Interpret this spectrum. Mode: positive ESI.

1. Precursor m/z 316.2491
59.064 (2), 60.081 (4, C3H10N+), 81.075 (2), 85.030 (15, C4H5O2+), 85.076 (2), 88.082 (2), 88.110 (3), 100.111 (5), 102.127 (2, C6H16N+), 119.083 (3), 155.141 (3), 239.165 (2, C14H23O3+), 255.954 (1), 256.962 (11), 257.151 (2), 257.177 (9), 257.252 (3), 281.214 (7), 281.253 (8), 316.249 (100, C17H34NO4+ (precursor))
ID: CAR 10:0, C17H33NO4, [M+H]+; acylcarnitine by its class-specific fragments. The spectrum gives chain length, not branching or attachment site. Retention time: 33 s.

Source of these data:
Sample origin: Homo sapiens
Treatment: rest
Clinical group: scleroderma, low risk of PAH
Material: plasma
Method: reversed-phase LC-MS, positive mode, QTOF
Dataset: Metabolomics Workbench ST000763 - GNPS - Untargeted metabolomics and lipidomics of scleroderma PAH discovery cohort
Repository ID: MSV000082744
